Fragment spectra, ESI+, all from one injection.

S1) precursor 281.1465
136.0754   100 C8H10NO+
116.0702   55 C5H10NO2+
281.1472   47 precursor
137.0779   38
279.1315   30
182.0787   26 C9H12NO3+ loss of C5H9NO
117.0753   18
119.0489   16 C8H7O+
91.0544   9 C7H7+
165.0504   7
121.0620   6 C3H9N2O3+
263.1058   5
262.1047   5
139.0523   4 C11H7+
Assignment: Likely formula C14H20N2O4 ([M+H]+, ion C14H21N2O4+). Likely class: Carboxylic acids and derivatives. tR 37 s.
Possible structures for C14H20N2O4 [M+H]+ (probability): 2-(5-aminopentanoylamino)-3-(4-hydroxyphenyl)propanoic acid, NCCCCC(=O)NC(Cc1ccc(O)cc1)C(=O)O, p=0.19; 2-(3-aminopentanoylamino)-3-(4-hydroxyphenyl)propanoic acid, CCC(N)CC(=O)NC(Cc1ccc(O)cc1)C(=O)O, p=0.05; 2-(4-aminopentanoylamino)-3-(4-hydroxyphenyl)propanoic acid, CC(N)CCC(=O)NC(Cc1ccc(O)cc1)C(=O)O, p=0.03; CC(N)C(C)C(=O)NC(Cc1ccc(O)cc1)C(=O)O, p=0.03; CCCC(NC(=O)C(N)Cc1ccc(O)cc1)C(=O)O (in silico), p=0.03; other, p=0.67

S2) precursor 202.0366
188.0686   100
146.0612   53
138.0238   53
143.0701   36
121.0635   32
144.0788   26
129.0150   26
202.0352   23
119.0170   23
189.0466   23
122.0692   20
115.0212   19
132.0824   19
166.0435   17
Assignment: Unknown. tR 54 s.

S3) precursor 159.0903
159.0902   100 precursor
132.0802   46 C9H10N+ loss of HCN
142.0636   16 C10H8N+ loss of NH3
114.0872   12
118.0841   11
130.0642   8 C9H8N+ loss of CH3N
117.0567   6
114.1060   6
118.0678   5
117.0212   4
114.9697   4
131.0692   4
146.9570   3
129.0214   3
Assignment: The ion is C10H11N2+. tR 57 s.

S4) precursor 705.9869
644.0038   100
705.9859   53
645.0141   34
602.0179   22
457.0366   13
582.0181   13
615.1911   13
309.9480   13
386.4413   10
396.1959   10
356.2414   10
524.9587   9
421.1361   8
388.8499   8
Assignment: Unassigned. tR 68 s.

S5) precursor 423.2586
423.2583   100 precursor
213.1216   49 C10H17N2O3+
211.1427   27 C11H19N2O2+
310.1736   26 C15H24N3O4+
183.1473   20 C10H19N2O+
214.1252   5
308.1982   5
86.0972   4 C5H12N+
311.1748   4
116.0708   4 C5H10NO2+
126.0547   3 C6H8NO2+
184.1520   3
195.1111   2 C10H15N2O2+
98.0621   2
Assignment: Likely formula C21H34N4O5 ([M+H]+, ion C21H35N4O5+). Likely class: Polypeptides. tR 114 s.
Possible structures for C21H34N4O5 [M+H]+ (probability): CC(C)CC(N)C(=O)N1CCCC1C(=O)N1CCCC1C(=O)N1CCCC1C(=O)O (in silico), p=0.12; CCC(C)C(N)C(=O)N1CCCC1C(=O)N1CCCC1C(=O)N1CCCC1C(=O)O (in silico), p=0.09; other, p=0.79

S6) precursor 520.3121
520.3115   100 precursor
310.1737   68
213.1196   34 C5H17N4O5+
407.2322   21
408.2342   19
183.1470   17
311.1757   13
195.1121   11 C10H15N2O2+
214.1213   10
308.1970   9
126.0525   7
211.1445   6 C11H19N2O2+
98.0605   6 C5H8NO+
405.2515   5
Assignment: Likely formula C26H41N5O6 ([M+H]+, ion C26H42N5O6+). Likely class: Polypeptides. tR 138 s.
Possible structures for C26H41N5O6 [M+H]+ (probability): CCC(C)C(N)C(=O)N1CCCC1C(=O)N1CCCC1C(=O)N1CCCC1C(=O)N1CCCC1C(=O)O (in silico), p=0.12; CC(C)CC(N)C(=O)N1CCCC1C(=O)N1CCCC1C(=O)N1CCCC1C(=O)N1CCCC1C(=O)O (in silico), p=0.08; other, p=0.80

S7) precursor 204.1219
158.1171   100 C8H16NO2+ loss of CH2O2
204.1215   33 precursor
86.0976   31 C5H12N+
132.1026   8 C6H14NO2+ loss of C3H4O2
159.1279   6
87.0342   5
88.1070   4
87.1027   3
118.0615   3
131.9265   3
Assignment: The ion is C9H18NO4+. Likely class: Carboxylic acids and derivatives. tR 144 s.

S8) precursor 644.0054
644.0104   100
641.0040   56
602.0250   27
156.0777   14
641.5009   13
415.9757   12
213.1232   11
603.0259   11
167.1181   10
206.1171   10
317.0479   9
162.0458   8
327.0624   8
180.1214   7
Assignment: No annotation. tR 161 s.

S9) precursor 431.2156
431.2187   100 precursor
267.1691   35 C14H23N2O3+
253.1521   29 C13H21N2O3+
137.0586   27 C8H9O2+
250.1411   23 C14H20NO3+
236.1265   20 C13H18NO3+
156.0763   14
123.0447   14 C7H7O2+
254.1553   9
86.1008   9
179.0682   9 C10H11O3+
110.0697   9
211.1415   8 C11H19N2O2+
165.0536   8 C9H9O3+
Assignment: Likely formula C23H30N2O6 ([M+H]+, ion C23H31N2O6+). Likely class: Phenols. tR 169 s.
Possible structures for C23H30N2O6 [M+H]+ (probability): COc1cc(CCC(=O)NCCCCNC(=O)CCc2ccc(O)c(O)c2)ccc1O (in silico), p=0.19; COc1ccc(CCC(=O)NCCCCNC(=O)CCc2ccc(O)c(O)c2)cc1O (in silico), p=0.04; other, p=0.77

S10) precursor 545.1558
465.2014   100 C24H30N2NaO6+ loss of SO3
545.1537   36 precursor
466.1960   15
199.0355   12
491.5747   12
380.0665   12
542.8127   12
530.4013   11
199.1069   11
255.1467   10
236.0621   10
497.2182   10
524.1152   10
467.2046   10
Assignment: Likely formula C24H30N2O9S ([M+Na]+, ion C24H30N2NaO9S+). Likely class: Cinnamic acids and derivatives. This ion alone may not settle the call. tR 174 s.

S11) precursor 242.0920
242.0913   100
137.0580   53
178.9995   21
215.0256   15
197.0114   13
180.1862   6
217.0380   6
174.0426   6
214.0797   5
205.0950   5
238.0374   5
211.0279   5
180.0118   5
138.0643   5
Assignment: Unassigned. tR 187 s.

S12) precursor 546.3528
546.3527   100 precursor
156.0756   16 C6H10N3O2+
510.3300   9 C30H44N3O4+ loss of 2 H2O
492.3229   8 C30H42N3O3+ loss of 3 H2O
528.3428   8 C30H46N3O5+ loss of H2O
493.3252   5 C27H45N2O6+ loss of C3H3N
511.3311   4
337.2497   3
412.2828   2
110.0703   2 C5H8N3+
529.3477   2
510.2488   2
338.2539   1
185.1330   1
Assignment: C30H47N3O6, [M+H]+: His-CA or an isomer (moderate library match). CC(CCC(=O)NC(Cc1c[nH]cn1)C(=O)O)C1CCC2C3C(O)CC4CC(O)CCC4(C)C3CC(O)C12C. tR 224 s.

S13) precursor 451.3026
379.2625   100 C26H35O2+ loss of H8O4
397.2701   63 C26H37O3+ loss of 3 H2O
433.2931   37 C26H41O5+ loss of H2O
156.0753   29
415.2844   29 C26H39O4+ loss of 2 H2O
398.2747   25
380.2607   24
291.1935   20 C18H27O3+
434.2979   19
448.3014   17
199.1428   16
183.1128   14
406.3118   14
271.1628   13
Assignment: The ion is C26H43O6+. Likely class: Steroids and steroid derivatives. tR 235 s.

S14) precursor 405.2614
405.2629   100 precursor
369.2388   55 C24H33O3+ loss of 2 H2O
241.1586   14 C17H21O+
333.2217   14 C24H29O+ loss of H8O4
370.2415   12
213.1281   11 C15H17O+
169.1044   10
227.1461   9
121.0628   9 C8H9O+
145.1019   9 C11H13+
166.0803   9
210.1342   8
353.2526   8
403.2879   8
Assignment: The ion is C24H37O5+. Likely class: Steroids and steroid derivatives. tR 244 s.
Possible structures for C24H36O5 [M+H]+ (probability): 3alpha,12alpha-Dihydroxy-6-oxo-5beta-chol-7-en-24-oic Acid, CC(CCC(=O)O)C1CCC2C3=CC(=O)C4CC(O)CCC4(C)C3CC(O)C21C, p=0.14; 2beta,3beta-Dihydroxy-6-oxo-5alpha-chol-7-en-24-oic acid, CC(CCC(=O)O)C1CCC2C3=CC(=O)C4CC(O)C(O)CC4(C)C3CCC21C, p=0.13; 6beta,12alpha-Dihydroxy-3-oxochol-4-en-24-oic Acid, CC(CCC(=O)O)C1CCC2C3CC(O)C4=CC(=O)CCC4(C)C3CC(O)C12C, p=0.03; other, p=0.70

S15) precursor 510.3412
456.3096   100 C28H42NO4+ loss of 3 H2O
474.3210   97 C28H44NO5+ loss of 2 H2O
337.2502   56
120.0656   43 C4H10NO3+
457.3152   38
475.3217   29
492.3288   23
319.2378   16
202.1040   13
102.0561   13 C4H8NO2+
213.1604   13
147.1154   13 C11H15+
227.1443   13 C16H19O+
293.2242   11
Assignment: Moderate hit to Thr-CA, CC(O)C(NC(=O)CCC(C)C1CCC2C3C(O)CC4CC(O)CCC4(C)C3CC(O)C12C)C(=O)O; C28H47NO7 as [M+H]+. The formula is firmer than the structure. Ambiguous: Thr-bMCA (CC(O)C(NC(=O)CCC(C)C1CCC2C3C(O)C(O)C4CC(O)CCC4(C)C3CCC12C)C(=O)O) fits too. tR 246 s.

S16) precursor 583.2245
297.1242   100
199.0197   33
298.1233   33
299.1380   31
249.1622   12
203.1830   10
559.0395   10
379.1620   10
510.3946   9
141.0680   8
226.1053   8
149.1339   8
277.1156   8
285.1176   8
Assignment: No annotation. tR 285 s.

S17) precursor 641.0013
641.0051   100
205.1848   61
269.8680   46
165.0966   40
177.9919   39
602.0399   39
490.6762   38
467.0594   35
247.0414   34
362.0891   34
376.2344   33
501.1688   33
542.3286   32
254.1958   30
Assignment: Unknown. tR 285 s.

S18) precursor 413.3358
264.2666   100 C18H34N+
306.2764   72 C20H36NO+
324.2874   46 C20H38NO2+ loss of C3H7NO2
395.3254   43 C23H43N2O3+ loss of H2O
265.2704   22
396.3289   13
325.2904   12
307.2805   10
413.3354   8 precursor
252.2679   6 C17H34N+
336.2853   4 C21H38NO2+ loss of C2H7NO2
247.2371   4
Assignment: Likely formula C23H44N2O4 ([M+H]+, ion C23H45N2O4+). Likely class: Carboxylic acids and derivatives. tR 327 s.

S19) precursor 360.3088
342.2985   100 C20H40NO3+ loss of H2O
282.2770   51 C18H36NO+ loss of C2H6O3
264.2648   35 C18H34N+ loss of C2H8O4
360.3053   29
343.3037   22
324.2877   18 C20H38NO2+ loss of 2 H2O
283.2804   12
265.2537   8 C18H33O+ loss of C2H9NO3
341.2467   7
337.2026   6
325.2916   6
252.2657   6 C17H34N+
300.2917   6 C18H38NO2+ loss of C2H4O2
102.0553   5 C4H8NO2+
Assignment: C20H41NO4, [M+H]+: Cer 20:0;O3 or an isomer (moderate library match). Sum composition; the individual chains are not resolved. Compound class: ceramide. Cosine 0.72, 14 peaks. tR 352 s.

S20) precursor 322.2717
262.2516   100 C18H32N+ loss of C2H4O2
322.2717   43 precursor
263.2505   20
129.1020   16
305.2621   12
304.2668   12
250.2511   11 C17H32N+ loss of C3H4O2
320.6962   10
280.2612   10 C18H34NO+ loss of C2H2O
80.0508   8 C5H6N+
102.0585   8
287.1237   8
123.1190   7
312.1984   6
Assignment: The ion is C20H36NO2+. tR 352 s.

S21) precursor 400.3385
400.3409   100 precursor
85.0300   35 C4H5O2+
341.2657   5 C20H37O4+ loss of C3H9N
398.3260   5
144.1049   3
313.2667   2
86.0324   2
342.2689   1
376.9970   1
Assignment: The ion is C23H46NO4+. Likely class: Fatty Acyls. tR 372 s.

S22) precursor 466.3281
466.3287   100 precursor
294.3136   49 C20H40N+
295.3159   14
312.3215   11 C20H42NO+
448.3184   6 C23H47NO5P+ loss of H2O
155.0097   6 C3H8O5P+
464.3118   5
392.2920   4 C20H43NO4P+ loss of C3H6O2
84.0828   4
449.3177   4
299.0671   4
198.0494   3
464.3688   3
423.2872   3 C21H44O6P+ loss of C2H5N
Assignment: Likely formula C23H48NO6P ([M+H]+, ion C23H49NO6P+). Likely class: Glycerophospholipids. tR 410 s.
Possible structures for C23H48NO6P [M+H]+ (probability): CCCCCCCCC=CCCCCCCCCNCCOP(=O)(O)OCC(O)CO (in silico), p=0.09; other, p=0.91

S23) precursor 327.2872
299.2561   100 C18H35O3+ loss of C2H4
141.1267   22 C9H17O+
300.2602   21
97.1020   16 C7H13+
253.2496   15 C17H33O+ loss of C3H6O2
245.2222   14
263.2336   12 C18H31O+ loss of C2H8O2
83.0869   11 C6H11+
81.0711   10 C6H9+
327.2880   9 precursor
123.1157   9 C9H15+
111.1159   9 C8H15+
284.2928   8
163.1480   7 C12H19+
Assignment: Likely formula C20H38O3 ([M+H]+, ion C20H39O3+). tR 457 s.
Possible structures for C20H38O3 [M+H]+ (probability): ethyl 10-oxooctadecanoate, CCCCCCCCC(=O)CCCCCCCCC(=O)OCC, p=0.25; other, p=0.75

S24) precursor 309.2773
291.2664   100 C20H35O+ loss of H2O
97.1015   84 C7H13+
83.0867   82 C6H11+
111.1167   44 C8H15+
125.1318   44 C9H17+
273.2539   35 C20H33+ loss of 2 H2O
193.1602   27 C13H21O+
161.1307   24 C12H17+
309.2737   24
95.0865   23 C7H11+
98.1052   21
165.1267   21 C11H17O+
109.1018   20 C8H13+
135.1141   19
Assignment: The ion is C20H37O2+. May be an in-source fragment. tR 462 s.

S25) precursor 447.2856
447.2849   100 precursor
187.0348   60 C9H8NaO3+
205.0445   5
188.0376   4
Assignment: Likely formula C28H40O3 ([M+Na]+, ion C28H40NaO3+). tR 488 s.

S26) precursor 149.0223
149.0223   100 precursor
121.0265   11 C7H5O2+ loss of CO
93.0323   1 C6H5O+ loss of C2O2
Assignment: The ion is C8H5O3+. tR 490 s.

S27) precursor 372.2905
372.2912   100
268.2972   18 C18H38N+
326.2839   10 C20H40NS+ loss of CH2O2
355.2646   7 C21H39O2S+ loss of NH3
327.2915   3
283.2463   3 C18H35S+ loss of C3H7NO2
81.0725   2
83.0854   2 C6H11+
116.0535   2 C5H10NS+
87.0277   2 C4H7S+
101.0396   2 C8H5+
269.3046   1
95.0847   1 C7H11+
111.1182   1 C8H15+
Assignment: Likely formula C21H41NO2S ([M+H]+, ion C21H42NO2S+). Likely class: Carboxylic acids and derivatives. tR 516 s.
Possible structures for C21H41NO2S [M+H]+ (probability): CCCCCCCCCCCCCCCCCC1NC(C(=O)O)CS1 (in silico), p=0.22; other, p=0.78

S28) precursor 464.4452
264.2664   100 C18H34N+
464.4455   89 precursor
236.2363   71 C16H30N+
265.2718   35
237.2391   19
446.4372   17 C30H56NO+ loss of H2O
254.2407   13
252.2684   9 C17H34N+
462.3949   7
208.2031   7 C14H26N+
219.1850   7
282.2731   6
418.3640   6
350.2985   5
Assignment: The ion is C30H58NO2+. Likely class: Sphingolipids. tR 520 s.

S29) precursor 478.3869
432.3825   100 C28H50NO2+ loss of CH2O2
478.3908   43 precursor
433.3883   30
364.3203   26 C23H42NO2+
152.0677   12
376.3141   11
365.3231   7
475.3754   7
391.3426   6
126.0545   6 C6H8NO2+
434.4011   6 C28H52NO2+ loss of CO2
251.2681   6
256.2608   5 C16H34NO+
390.3675   5 C26H48NO+ loss of C3H4O3
Assignment: The ion is C29H52NO4+. tR 534 s.

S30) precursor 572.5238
572.5266   100 precursor
554.5134   65 C34H68NO4+ loss of H2O
282.2775   33 C18H36NO+
264.2671   26 C18H34N+
555.5181   21
300.2872   19 C18H38NO2+
283.2816   12
252.2658   10 C17H34N+
265.2490   9 C18H33O+
536.5076   9 C34H66NO3+ loss of 2 H2O
270.2786   8 C17H36NO+
314.2727   7
537.5032   6
83.0876   4
Assignment: Likely formula C34H69NO5 ([M+H]+, ion C34H70NO5+). Likely class: Sphingolipids. tR 543 s.

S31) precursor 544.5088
264.2673   100 C18H34N+
544.5075   42 precursor
265.2687   21
282.2800   16 C18H36NO+
526.4941   8 C36H64NO+ loss of H2O
252.2595   7
283.2819   4
541.4142   3
542.4944   3
266.2865   3
Assignment: The ion is C36H66NO2+. tR 561 s.

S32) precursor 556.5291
264.2665   100 C18H34N+
536.5035   60
556.5295   42 precursor
282.2756   24 C18H36NO+
252.2661   23 C17H34N+
537.5062   22
538.5163   21 C34H68NO3+ loss of H2O
265.2698   19
518.4903   17
539.5231   9
506.4907   7 C33H64NO2+ loss of CH6O2
300.2864   7 C18H38NO2+
519.4932   6
318.2985   6 C18H40NO3+
Assignment: The ion is C34H70NO4+. Likely class: Sphingolipids. tR 563 s.

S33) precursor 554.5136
536.5031   100 C34H66NO3+ loss of H2O
264.2661   92
537.5067   42
518.4916   33 C34H64NO2+ loss of 2 H2O
252.2676   24 C17H34N+
282.2787   22 C18H36NO+
265.2694   16
519.4948   15
506.4949   12 C33H64NO2+ loss of CH4O2
538.5103   12
551.6354   11
272.2572   5 C16H34NO2+
253.2693   4
507.4926   4
Assignment: [M+H]+ of C34H67NO4. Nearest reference: Cer 34:1;O3; the fit is partial. Sum composition; the individual chains are not resolved. Belongs to ceramide. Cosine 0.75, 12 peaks. tR 565 s.

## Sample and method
Species: Homo sapiens
Mass spectrometer: impact
Material: feces
Method: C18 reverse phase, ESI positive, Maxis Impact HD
Clinical group: healthy
Extract: ethanol-water (9:1)
Time: day 12
Project: Malawi Legume Study
Keywords: Stool, metabolomics
MassIVE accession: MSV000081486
